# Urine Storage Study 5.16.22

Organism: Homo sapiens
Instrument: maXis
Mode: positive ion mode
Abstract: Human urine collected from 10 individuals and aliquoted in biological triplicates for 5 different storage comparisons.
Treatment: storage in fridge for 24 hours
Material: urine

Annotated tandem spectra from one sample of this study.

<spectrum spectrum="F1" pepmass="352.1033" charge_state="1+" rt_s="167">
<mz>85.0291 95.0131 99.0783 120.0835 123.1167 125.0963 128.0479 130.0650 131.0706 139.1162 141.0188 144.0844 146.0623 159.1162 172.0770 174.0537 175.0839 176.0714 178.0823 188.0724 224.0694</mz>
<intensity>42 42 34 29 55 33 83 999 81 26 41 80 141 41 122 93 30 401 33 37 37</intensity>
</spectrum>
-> C16H18NO8+; most likely C16H17NO8 as [M+H]+. No structure assigned.
Annotated peaks: 85.0291 = C4H5O2+; 95.0131 = C5H3O2+; 130.0650 = C9H8N+; 141.0188 = C6H5O4+; 159.1162 = C12H15+ (C4H3NO8 lost); 172.0770 = C11H10NO+ (C5H8O7 lost); 176.0714 = C10H10NO2+ (C6H8O6 lost)
Chance of each structure for C16H17NO8 [M+H]+: O=C(O)Cc1cn(C2OC(C(=O)O)C(O)C(O)C2O)c2ccccc12 (in silico) (19%); Indolylacetylglucuronide, O=C(Cc1c[nH]c2ccccc12)OC1OC(C(=O)O)C(O)C(O)C1O (4%); other (77%)

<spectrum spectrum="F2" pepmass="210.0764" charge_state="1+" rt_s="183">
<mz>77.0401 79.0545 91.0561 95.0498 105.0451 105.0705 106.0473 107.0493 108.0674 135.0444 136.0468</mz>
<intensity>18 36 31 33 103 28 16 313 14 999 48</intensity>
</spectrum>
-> Ion formula C10H12NO4+; adduct and structure open.
Annotated peaks: 107.0493 = C7H7O+ (C3H5NO3 lost); 135.0444 = C8H7O2+ (C2H5NO2 lost)

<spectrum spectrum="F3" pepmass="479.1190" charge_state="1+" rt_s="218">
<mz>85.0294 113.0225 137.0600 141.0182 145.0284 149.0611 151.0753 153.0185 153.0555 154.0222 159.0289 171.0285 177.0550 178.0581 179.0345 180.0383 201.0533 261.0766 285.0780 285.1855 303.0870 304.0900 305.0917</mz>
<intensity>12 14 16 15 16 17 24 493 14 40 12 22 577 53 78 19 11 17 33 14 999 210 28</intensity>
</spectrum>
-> Ion formula C22H23O12+; adduct and structure open. Likely class: Flavonoids.
Annotated peaks: 153.0185 = C7H5O4+; 177.0550 = C10H9O3+; 179.0345 = C9H7O4+; 303.0870 = C16H15O6+ (C6H8O6 lost)

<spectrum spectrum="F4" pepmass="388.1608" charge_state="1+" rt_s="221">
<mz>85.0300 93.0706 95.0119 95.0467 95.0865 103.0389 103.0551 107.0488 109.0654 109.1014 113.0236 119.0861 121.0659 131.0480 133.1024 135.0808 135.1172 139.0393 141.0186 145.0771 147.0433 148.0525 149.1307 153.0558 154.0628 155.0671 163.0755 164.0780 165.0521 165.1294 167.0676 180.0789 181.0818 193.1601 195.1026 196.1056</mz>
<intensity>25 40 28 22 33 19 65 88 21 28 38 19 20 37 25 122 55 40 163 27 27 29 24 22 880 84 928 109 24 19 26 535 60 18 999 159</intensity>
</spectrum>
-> C17H26NO9+; most likely C17H22O9 as [M+NH4]+. No structure assigned. Likely class: Organooxygen compounds.
Annotated peaks: 93.0706 = C7H9+; 103.0551 = C8H7+; 107.0488 = C7H7O+; 135.0808 = C9H11O+; 135.1172 = C10H15+; 139.0393 = C7H7O3+; 141.0186 = C6H5O4+; 154.0628 = C8H10O3+•; 163.0755 = C10H11O2+; 180.0789 = C10H12O3+•; 195.1026 = C11H15O3+ (C6H11NO6 lost)
Chance of each structure for C17H22O9 [M+NH4]+: C=CCc1cc(OC)c(OC2OC(C(=O)O)C(O)C(O)C2O)c(OC)c1 (in silico) (16%); C=CCc1cc(OC)c(OC)c(OC2OC(C(=O)O)C(O)C(O)C2O)c1 (in silico) (4%); other (80%)

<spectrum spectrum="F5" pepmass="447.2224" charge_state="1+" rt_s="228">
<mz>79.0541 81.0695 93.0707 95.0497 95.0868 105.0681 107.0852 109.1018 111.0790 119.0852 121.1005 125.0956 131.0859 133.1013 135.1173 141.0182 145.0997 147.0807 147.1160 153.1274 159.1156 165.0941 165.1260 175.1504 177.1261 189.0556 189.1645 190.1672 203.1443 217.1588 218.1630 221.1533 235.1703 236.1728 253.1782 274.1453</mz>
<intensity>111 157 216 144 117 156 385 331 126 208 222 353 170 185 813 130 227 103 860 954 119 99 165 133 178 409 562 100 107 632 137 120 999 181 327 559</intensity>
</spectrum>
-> Ion formula C21H35O10+; adduct and structure open.
Annotated peaks: 79.0541 = C6H7+; 81.0695 = C6H9+; 93.0707 = C7H9+; 95.0497 = C6H7O+; 107.0852 = C8H11+; 109.1018 = C8H13+; 119.0852 = C9H11+; 121.1005 = C9H13+; 125.0956 = C8H13O+; 131.0859 = C10H11+; 133.1013 = C10H13+; 135.1173 = C10H15+; 141.0182 = C6H5O4+; 147.0807 = C10H11O+; 153.1274 = C10H17O+; 189.0556 = C11H9O3+; 189.1645 = C14H21+; 203.1443 = C14H19O+; 217.1588 = C15H21O+; 221.1533 = C14H21O2+; 235.1703 = C15H23O2+
